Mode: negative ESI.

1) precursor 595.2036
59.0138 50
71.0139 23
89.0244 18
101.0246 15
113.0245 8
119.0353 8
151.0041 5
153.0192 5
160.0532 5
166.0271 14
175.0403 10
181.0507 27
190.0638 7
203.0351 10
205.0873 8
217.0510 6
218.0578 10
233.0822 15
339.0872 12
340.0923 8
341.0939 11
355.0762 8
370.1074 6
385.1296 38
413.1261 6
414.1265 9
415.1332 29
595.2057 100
Ion C28H35O14-, likely [M-H]- of C28H36O14; structure open. Likely class: Lignan glycosides. Energy setting: 27.5.
Assigned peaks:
- m/z 59.0138 C2H3O2-
- m/z 71.0139 C3H3O2-
- m/z 89.0244 C3H5O3-
- m/z 101.0246 C4H5O3-
- m/z 113.0245 C5H5O3-
- m/z 119.0353 C4H7O4-
- m/z 153.0192 C7H5O4-
- m/z 160.0532 C10H8O2-•
- m/z 166.0271 C8H6O4-•
- m/z 175.0403 C10H7O3-
- m/z 181.0507 C9H9O4-
- m/z 190.0638 C11H10O3-•
- m/z 203.0351 C11H7O4-
- m/z 205.0873 C12H13O3-
- m/z 217.0510 C12H9O4-
- m/z 218.0578 C12H10O4-•
- m/z 233.0822 C13H13O4-
- m/z 339.0872 C19H15O6-
- m/z 370.1074 C20H18O7-•
- m/z 385.1296 C21H21O7-
- m/z 413.1261 C22H21O8- (C6H14O6 lost)
- m/z 595.2057 precursor

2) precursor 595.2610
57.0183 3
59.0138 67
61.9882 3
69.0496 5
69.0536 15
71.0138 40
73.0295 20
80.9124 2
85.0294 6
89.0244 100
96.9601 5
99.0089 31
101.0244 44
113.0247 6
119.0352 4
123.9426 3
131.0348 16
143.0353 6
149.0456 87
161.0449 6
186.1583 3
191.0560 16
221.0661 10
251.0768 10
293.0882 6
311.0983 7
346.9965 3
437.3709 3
Composition C26H43O15-; not identified further. Energy setting: 27.5.
Assigned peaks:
- m/z 59.0138 C2H3O2-
- m/z 71.0138 C3H3O2-
- m/z 73.0295 C3H5O2-
- m/z 85.0294 C4H5O2-
- m/z 89.0244 C3H5O3-
- m/z 99.0089 C4H3O3-
- m/z 101.0244 C4H5O3-
- m/z 113.0247 C5H5O3-
- m/z 131.0348 C5H7O4-
- m/z 143.0353 C6H7O4-
- m/z 149.0456 C5H9O5-
- m/z 161.0449 C6H9O5-
- m/z 191.0560 C7H11O6-
- m/z 221.0661 C8H13O7-
- m/z 251.0768 C9H15O8-
- m/z 293.0882 C11H17O9-
- m/z 311.0983 C11H19O10-

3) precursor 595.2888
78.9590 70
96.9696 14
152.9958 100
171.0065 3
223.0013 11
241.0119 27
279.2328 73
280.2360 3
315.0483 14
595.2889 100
LPI 18:2, C27H49O12P, [M-H]-; lysophosphatidylinositol by its class-specific fragments. Energy setting: 27.5.
Assigned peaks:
- m/z 78.9590 O3P-
- m/z 96.9696 H2O4P-
- m/z 152.9958 C3H6O5P-
- m/z 223.0013 C6H8O7P-
- m/z 241.0119 C6H10O8P-
- m/z 279.2328 C18H31O2-
- m/z 315.0483 C9H16O10P-
- m/z 595.2889 precursor

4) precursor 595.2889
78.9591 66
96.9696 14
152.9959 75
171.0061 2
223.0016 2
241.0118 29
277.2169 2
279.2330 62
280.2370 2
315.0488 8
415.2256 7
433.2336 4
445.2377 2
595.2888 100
lysophosphatidylinositol; LPI 18:2; C27H49O12P; [M-H]-. Energy setting: 27.5.
Assigned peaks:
- m/z 78.9591 O3P-
- m/z 96.9696 H2O4P-
- m/z 152.9959 C3H6O5P-
- m/z 241.0118 C6H10O8P-
- m/z 279.2330 C18H31O2-
- m/z 315.0488 C9H16O10P-
- m/z 415.2256 C21H36O6P- (C6H12O6 lost)
- m/z 595.2888 precursor

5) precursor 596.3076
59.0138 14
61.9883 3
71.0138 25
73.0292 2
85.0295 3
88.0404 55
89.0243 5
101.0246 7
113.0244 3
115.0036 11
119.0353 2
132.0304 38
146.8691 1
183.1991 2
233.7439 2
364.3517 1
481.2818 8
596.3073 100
Ion C30H46NO11-, likely [M-H]- of C30H47NO11; structure open. Energy setting: 27.5.
Assigned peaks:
- m/z 59.0138 C2H3O2-
- m/z 71.0138 C3H3O2-
- m/z 85.0295 C4H5O2-
- m/z 88.0404 C3H6NO2-
- m/z 89.0243 C3H5O3-
- m/z 101.0246 C4H5O3-
- m/z 113.0244 C5H5O3-
- m/z 115.0036 C4H3O4-
- m/z 132.0304 C4H6NO4-
- m/z 481.2818 C26H41O8- (C4H5NO3 lost)
- m/z 596.3073 precursor

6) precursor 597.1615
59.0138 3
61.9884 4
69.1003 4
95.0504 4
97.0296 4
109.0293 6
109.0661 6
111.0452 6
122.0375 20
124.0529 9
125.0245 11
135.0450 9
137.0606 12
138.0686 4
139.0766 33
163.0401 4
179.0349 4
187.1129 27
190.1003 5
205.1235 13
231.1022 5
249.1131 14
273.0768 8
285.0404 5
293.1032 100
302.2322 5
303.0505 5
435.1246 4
Best ion formula, uncertain: C30H29O13-. Energy setting: 27.5.
Assigned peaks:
- m/z 109.0293 C6H5O2-
- m/z 109.0661 C7H9O-
- m/z 111.0452 C6H7O2-
- m/z 122.0375 C7H6O2-•
- m/z 125.0245 C6H5O3-
- m/z 135.0450 C8H7O2-
- m/z 137.0606 C8H9O2-
- m/z 139.0766 C8H11O2-
- m/z 179.0349 C9H7O4-
- m/z 187.1129 C13H15O-
- m/z 205.1235 C13H17O2-
- m/z 231.1022 C14H15O3-
- m/z 249.1131 C14H17O4-
- m/z 273.0768 C15H13O5-
- m/z 285.0404 C15H9O6-
- m/z 293.1032 C15H17O6-
- m/z 303.0505 C15H11O7-

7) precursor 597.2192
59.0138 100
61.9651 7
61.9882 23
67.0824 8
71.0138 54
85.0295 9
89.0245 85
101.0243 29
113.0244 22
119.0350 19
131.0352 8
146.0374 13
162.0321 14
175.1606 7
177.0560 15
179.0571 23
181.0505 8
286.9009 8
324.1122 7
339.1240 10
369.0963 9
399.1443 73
Composition C28H37O14-; not identified further. Energy setting: 27.5.
Assigned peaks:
- m/z 59.0138 C2H3O2-
- m/z 71.0138 C3H3O2-
- m/z 85.0295 C4H5O2-
- m/z 89.0245 C3H5O3-
- m/z 101.0243 C4H5O3-
- m/z 113.0244 C5H5O3-
- m/z 119.0350 C4H7O4-
- m/z 131.0352 C5H7O4-
- m/z 146.0374 C9H6O2-•
- m/z 162.0321 C9H6O3-•
- m/z 177.0560 C10H9O3-
- m/z 179.0571 C6H11O6-
- m/z 181.0505 C9H9O4-
- m/z 339.1240 C20H19O5-
- m/z 399.1443 C22H23O7- (C6H14O7 lost)

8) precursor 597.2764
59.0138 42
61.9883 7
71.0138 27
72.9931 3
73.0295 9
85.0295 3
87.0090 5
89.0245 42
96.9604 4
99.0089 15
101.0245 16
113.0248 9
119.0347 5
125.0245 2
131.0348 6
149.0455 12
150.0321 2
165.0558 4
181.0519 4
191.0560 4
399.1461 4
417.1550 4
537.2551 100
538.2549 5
Composition C26H45O15-; not identified further. Energy setting: 27.5.
Assigned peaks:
- m/z 59.0138 C2H3O2-
- m/z 71.0138 C3H3O2-
- m/z 73.0295 C3H5O2-
- m/z 87.0090 C3H3O3-
- m/z 89.0245 C3H5O3-
- m/z 99.0089 C4H3O3-
- m/z 101.0245 C4H5O3-
- m/z 113.0248 C5H5O3-
- m/z 119.0347 C4H7O4-
- m/z 131.0348 C5H7O4-
- m/z 149.0455 C5H9O5-
- m/z 165.0558 C9H9O3-
- m/z 191.0560 C7H11O6-
- m/z 537.2551 C24H41O13- (C2H4O2 lost)

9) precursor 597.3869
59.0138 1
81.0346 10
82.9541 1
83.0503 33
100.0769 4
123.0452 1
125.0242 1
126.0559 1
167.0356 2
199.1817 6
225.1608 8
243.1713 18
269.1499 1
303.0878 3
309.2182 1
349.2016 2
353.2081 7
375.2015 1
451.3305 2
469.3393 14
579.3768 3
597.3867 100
Composition C30H53N4O8-; not identified further. Likely class: Fatty Acyls. Energy setting: 27.5.
Assigned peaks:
- m/z 81.0346 C5H5O-
- m/z 83.0503 C5H7O-
- m/z 100.0769 C5H10NO-
- m/z 199.1817 C11H23N2O-
- m/z 225.1608 C12H21N2O2-
- m/z 243.1713 C12H23N2O3-
- m/z 303.0878 C16H15O6-
- m/z 353.2081 C18H29N2O5-
- m/z 451.3305 C24H43N4O4- (C6H10O4 lost)
- m/z 469.3393 C24H45N4O5- (C6H8O3 lost)
- m/z 579.3768 C30H51N4O7- (H2O lost)
- m/z 597.3867 precursor

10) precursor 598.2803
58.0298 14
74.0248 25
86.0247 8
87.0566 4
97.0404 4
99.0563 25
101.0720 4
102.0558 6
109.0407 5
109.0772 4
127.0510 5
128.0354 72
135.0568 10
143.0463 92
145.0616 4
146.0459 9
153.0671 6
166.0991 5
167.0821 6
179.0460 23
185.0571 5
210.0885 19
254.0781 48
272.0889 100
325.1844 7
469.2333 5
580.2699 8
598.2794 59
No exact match. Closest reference: 14,15-LTC4 (LMFA03020031), CCCCCC(O)C(C=CC=CC=CCC=CCCCC(=O)O)SCC(N=C(O)CCC(N)C(=O)O)C(O)=NCC(=O)O ([M-H]- 624.2960), shifted by -26.0157 (-C2H2). So [M-H]- of C28H45N3O9S. Most simply C2H2 fewer, position undetermined. Energy setting: 27.5.
Assigned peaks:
- m/z 58.0298 C2H4NO-
- m/z 74.0248 C2H4NO2-
- m/z 86.0247 C3H4NO2-
- m/z 87.0566 C3H7N2O-
- m/z 99.0563 C4H7N2O-
- m/z 101.0720 C4H9N2O-
- m/z 102.0558 C4H8NO2-
- m/z 109.0407 C5H5N2O-
- m/z 127.0510 C5H7N2O2-
- m/z 128.0354 C5H6NO3-
- m/z 135.0568 C7H7N2O-
- m/z 143.0463 C5H7N2O3-
- m/z 145.0616 C5H9N2O3-
- m/z 146.0459 C5H8NO4-
- m/z 153.0671 C7H9N2O2-
- m/z 166.0991 C8H12N3O-
- m/z 167.0821 C8H11N2O2-
- m/z 179.0460 C8H7N2O3-
- m/z 185.0571 C7H9N2O4-
- m/z 210.0885 C9H12N3O3-
- m/z 254.0781 C10H12N3O5-
- m/z 272.0889 C10H14N3O6-
- m/z 325.1844 C18H29O3S-
- m/z 580.2699 C28H42N3O8S- (H2O lost)
- m/z 598.2794 precursor

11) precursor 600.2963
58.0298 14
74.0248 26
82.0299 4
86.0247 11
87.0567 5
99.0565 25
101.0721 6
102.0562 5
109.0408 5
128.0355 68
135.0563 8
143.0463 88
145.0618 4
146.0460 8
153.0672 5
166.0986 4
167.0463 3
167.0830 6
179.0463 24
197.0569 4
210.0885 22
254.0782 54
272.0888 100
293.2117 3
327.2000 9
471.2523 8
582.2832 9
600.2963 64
Ion C28H46N3O9S-, likely [M-H]- of C28H47N3O9S; structure open. Likely class: Carboxylic acids and derivatives. Energy setting: 27.5.
Assigned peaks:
- m/z 58.0298 C2H4NO-
- m/z 74.0248 C2H4NO2-
- m/z 82.0299 C4H4NO-
- m/z 86.0247 C3H4NO2-
- m/z 87.0567 C3H7N2O-
- m/z 99.0565 C4H7N2O-
- m/z 101.0721 C4H9N2O-
- m/z 102.0562 C4H8NO2-
- m/z 109.0408 C5H5N2O-
- m/z 128.0355 C5H6NO3-
- m/z 135.0563 C7H7N2O-
- m/z 143.0463 C5H7N2O3-
- m/z 146.0460 C5H8NO4-
- m/z 153.0672 C7H9N2O2-
- m/z 167.0830 C8H11N2O2-
- m/z 179.0463 C8H7N2O3-
- m/z 197.0569 C8H9N2O4-
- m/z 210.0885 C9H12N3O3-
- m/z 254.0782 C10H12N3O5-
- m/z 272.0888 C10H14N3O6-
- m/z 327.2000 C18H31O3S-
- m/z 471.2523 C26H35N2O6- (C2H11NO3S lost)
- m/z 600.2963 precursor

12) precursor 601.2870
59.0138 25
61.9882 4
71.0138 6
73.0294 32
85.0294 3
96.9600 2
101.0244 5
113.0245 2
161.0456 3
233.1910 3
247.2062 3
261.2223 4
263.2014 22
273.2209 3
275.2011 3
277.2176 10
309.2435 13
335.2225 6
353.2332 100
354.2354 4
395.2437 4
Ion C29H45O13-, likely [M-H]- of C29H46O13; structure open. Likely class: Prenol lipids. Energy setting: 27.5.
Assigned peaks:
- m/z 59.0138 C2H3O2-
- m/z 71.0138 C3H3O2-
- m/z 73.0294 C3H5O2-
- m/z 101.0244 C4H5O3-
- m/z 263.2014 C17H27O2-
- m/z 277.2176 C18H29O2-
- m/z 309.2435 C19H33O3-
- m/z 335.2225 C20H31O4-
- m/z 353.2332 C20H33O5-
- m/z 395.2437 C22H35O6-

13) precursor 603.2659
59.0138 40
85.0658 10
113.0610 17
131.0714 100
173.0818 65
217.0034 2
Best ion formula, uncertain: C28H43O14-. Energy setting: 27.5.
Assigned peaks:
- m/z 59.0138 C2H3O2-
- m/z 85.0658 C5H9O-
- m/z 113.0610 C6H9O2-
- m/z 131.0714 C6H11O3-
- m/z 173.0818 C8H13O4-

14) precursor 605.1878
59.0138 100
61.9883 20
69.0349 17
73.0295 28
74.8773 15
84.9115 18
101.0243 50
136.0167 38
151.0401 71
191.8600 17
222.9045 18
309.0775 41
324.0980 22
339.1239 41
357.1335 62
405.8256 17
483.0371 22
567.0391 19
Composition C29H33O14-; not identified further. Energy setting: 27.5.
Assigned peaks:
- m/z 59.0138 C2H3O2-
- m/z 69.0349 C4H5O-
- m/z 73.0295 C3H5O2-
- m/z 101.0243 C4H5O3-
- m/z 136.0167 C7H4O3-•
- m/z 151.0401 C8H7O3-
- m/z 309.0775 C18H13O5-
- m/z 339.1239 C20H19O5-

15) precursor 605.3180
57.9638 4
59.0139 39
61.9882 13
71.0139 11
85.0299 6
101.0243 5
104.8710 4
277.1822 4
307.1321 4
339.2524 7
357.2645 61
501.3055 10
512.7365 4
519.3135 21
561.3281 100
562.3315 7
Composition C29H49O13-; not identified further. Likely class: Prenol lipids. Energy setting: 27.5.
Assigned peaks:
- m/z 59.0139 C2H3O2-
- m/z 71.0139 C3H3O2-
- m/z 85.0299 C4H5O2-
- m/z 101.0243 C4H5O3-
- m/z 277.1822 C17H25O3-
- m/z 357.2645 C20H37O5-
- m/z 561.3281 C28H49O11- (CO2 lost)

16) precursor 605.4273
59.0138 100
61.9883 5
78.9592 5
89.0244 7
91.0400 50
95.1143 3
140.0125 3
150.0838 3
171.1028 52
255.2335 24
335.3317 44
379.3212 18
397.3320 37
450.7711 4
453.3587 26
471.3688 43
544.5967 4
Best ion formula, uncertain: C32H61O10-. Energy setting: 27.5.
Assigned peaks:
- m/z 59.0138 C2H3O2-
- m/z 89.0244 C3H5O3-
- m/z 91.0400 C3H7O3-
- m/z 171.1028 C9H15O3-
- m/z 255.2335 C16H31O2-
- m/z 335.3317 C23H43O-
- m/z 379.3212 C24H43O3-
- m/z 397.3320 C24H45O4-
- m/z 453.3587 C27H49O5- (C5H12O5 lost)
- m/z 471.3688 C27H51O6- (C5H10O4 lost)

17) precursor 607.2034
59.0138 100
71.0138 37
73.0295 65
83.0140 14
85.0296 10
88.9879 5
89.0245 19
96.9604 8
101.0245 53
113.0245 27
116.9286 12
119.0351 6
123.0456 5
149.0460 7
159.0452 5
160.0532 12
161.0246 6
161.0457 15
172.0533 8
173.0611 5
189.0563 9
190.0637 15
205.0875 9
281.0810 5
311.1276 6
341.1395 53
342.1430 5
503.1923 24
Ion C29H35O14-, likely [M-H]- of C29H36O14; structure open. Energy setting: 27.5.
Assigned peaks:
- m/z 59.0138 C2H3O2-
- m/z 71.0138 C3H3O2-
- m/z 73.0295 C3H5O2-
- m/z 83.0140 C4H3O2-
- m/z 85.0296 C4H5O2-
- m/z 88.9879 C2HO4-
- m/z 89.0245 C3H5O3-
- m/z 101.0245 C4H5O3-
- m/z 113.0245 C5H5O3-
- m/z 119.0351 C4H7O4-
- m/z 123.0456 C7H7O2-
- m/z 149.0460 C5H9O5-
- m/z 159.0452 C10H7O2-
- m/z 160.0532 C10H8O2-•
- m/z 161.0246 C9H5O3-
- m/z 161.0457 C6H9O5-
- m/z 173.0611 C11H9O2-
- m/z 189.0563 C11H9O3-
- m/z 190.0637 C11H10O3-•
- m/z 205.0875 C12H13O3-
- m/z 341.1395 C20H21O5-
- m/z 503.1923 C26H31O10- (C3H4O4 lost)

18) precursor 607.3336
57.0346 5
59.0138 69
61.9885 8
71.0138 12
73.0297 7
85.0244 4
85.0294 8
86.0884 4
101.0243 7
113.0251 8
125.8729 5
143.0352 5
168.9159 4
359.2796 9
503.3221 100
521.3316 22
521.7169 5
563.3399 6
Ion C29H51O13-, likely [M-H]- of C29H52O13; structure open. Energy setting: 27.5.
Assigned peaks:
- m/z 57.0346 C3H5O-
- m/z 59.0138 C2H3O2-
- m/z 71.0138 C3H3O2-
- m/z 73.0297 C3H5O2-
- m/z 85.0294 C4H5O2-
- m/z 101.0243 C4H5O3-
- m/z 113.0251 C5H5O3-
- m/z 143.0352 C6H7O4-
- m/z 503.3221 C26H47O9- (C3H4O4 lost)

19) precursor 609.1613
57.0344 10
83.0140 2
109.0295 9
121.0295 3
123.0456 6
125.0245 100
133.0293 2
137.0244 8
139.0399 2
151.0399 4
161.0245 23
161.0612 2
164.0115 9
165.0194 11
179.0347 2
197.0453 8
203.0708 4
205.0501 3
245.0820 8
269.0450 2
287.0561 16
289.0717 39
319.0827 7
Ion C31H29O13-, likely [M-H]- of C31H30O13; structure open. Energy setting: 27.5.
Assigned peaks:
- m/z 57.0344 C3H5O-
- m/z 109.0295 C6H5O2-
- m/z 123.0456 C7H7O2-
- m/z 125.0245 C6H5O3-
- m/z 137.0244 C7H5O3-
- m/z 161.0245 C9H5O3-
- m/z 165.0194 C8H5O4-
- m/z 197.0453 C9H9O5-
- m/z 245.0820 C14H13O4-
- m/z 287.0561 C15H11O6-
- m/z 289.0717 C15H13O6-
- m/z 319.0827 C16H15O7-

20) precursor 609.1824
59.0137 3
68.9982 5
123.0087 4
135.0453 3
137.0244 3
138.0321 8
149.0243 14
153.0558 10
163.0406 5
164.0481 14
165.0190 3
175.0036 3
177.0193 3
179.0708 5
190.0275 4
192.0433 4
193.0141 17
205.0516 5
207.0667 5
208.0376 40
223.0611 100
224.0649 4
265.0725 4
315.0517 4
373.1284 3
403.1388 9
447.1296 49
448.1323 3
Ion C28H33O15-, likely [M-H]- of C28H34O15; structure open. Energy setting: 27.5.
Assigned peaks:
- m/z 68.9982 C3HO2-
- m/z 149.0243 C8H5O3-
- m/z 153.0558 C8H9O3-
- m/z 163.0406 C9H7O3-
- m/z 164.0481 C9H8O3-•
- m/z 179.0708 C10H11O3-
- m/z 193.0141 C9H5O5-
- m/z 205.0516 C11H9O4-
- m/z 207.0667 C11H11O4-
- m/z 208.0376 C10H8O5-•
- m/z 223.0611 C11H11O5-
- m/z 315.0517 C16H11O7-
- m/z 447.1296 C22H23O10- (C6H10O5 lost)

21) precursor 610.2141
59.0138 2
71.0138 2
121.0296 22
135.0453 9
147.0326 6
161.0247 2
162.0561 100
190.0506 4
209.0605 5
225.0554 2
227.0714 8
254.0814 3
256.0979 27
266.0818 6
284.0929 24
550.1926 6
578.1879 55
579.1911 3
Best ion formula, uncertain: C28H36NO14-. Energy setting: 27.5.
Assigned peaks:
- m/z 121.0296 C7H5O2-
- m/z 135.0453 C8H7O2-
- m/z 162.0561 C9H8NO2-
- m/z 209.0605 C14H9O2-
- m/z 227.0714 C14H11O3-
- m/z 256.0979 C15H14NO3-
- m/z 266.0818 C16H12NO3-
- m/z 284.0929 C16H14NO4-
- m/z 550.1926 C26H32NO12- (C2H4O2 lost)
- m/z 578.1879 C27H32NO13- (CH4O lost)
Chance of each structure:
- Ipecoside, C=CC1C(OC2OC(CO)C(O)C(O)C2O)OC=C(C(=O)OC)C1CC1c2cc(O)c(O)cc2CCN1C(C)=O as [M+HCOO]-: 0.30
- C=CC1C(OCOC2OC(CO)C(O)C(O)C2O)OC=C(C(=O)OC)C1CC1c2cc(O)c(O)cc2CCN1C(=O)OC as [M-H]-: 0.07
- C=CC1C(OC2OC(CO)C(O)C(O)C2O)OC=C(C(=O)OC)C1CC1c2c(ccc(O)c2O)CCN1C(C)=O as [M+HCOO]-: 0.04
- not listed: 0.59

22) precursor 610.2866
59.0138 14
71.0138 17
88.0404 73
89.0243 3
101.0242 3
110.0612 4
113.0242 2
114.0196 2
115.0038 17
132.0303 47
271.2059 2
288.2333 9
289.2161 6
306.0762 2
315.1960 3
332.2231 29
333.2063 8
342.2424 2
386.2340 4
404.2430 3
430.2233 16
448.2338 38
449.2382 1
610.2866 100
Ion C30H44NO12-, likely [M-H]- of C30H45NO12; structure open. Energy setting: 27.5.
Assigned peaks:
- m/z 59.0138 C2H3O2-
- m/z 71.0138 C3H3O2-
- m/z 88.0404 C3H6NO2-
- m/z 89.0243 C3H5O3-
- m/z 110.0612 C6H8NO-
- m/z 115.0038 C4H3O4-
- m/z 132.0303 C4H6NO4-
- m/z 288.2333 C19H30NO-
- m/z 315.1960 C20H27O3-
- m/z 332.2231 C20H30NO3-
- m/z 386.2340 C23H32NO4-
- m/z 430.2233 C24H32NO6- (C6H12O6 lost)
- m/z 448.2338 C24H34NO7- (C6H10O5 lost)
- m/z 610.2866 precursor

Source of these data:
Organism listed for the study: Sagittaria trifolia
MS platform: Q Exactive
Data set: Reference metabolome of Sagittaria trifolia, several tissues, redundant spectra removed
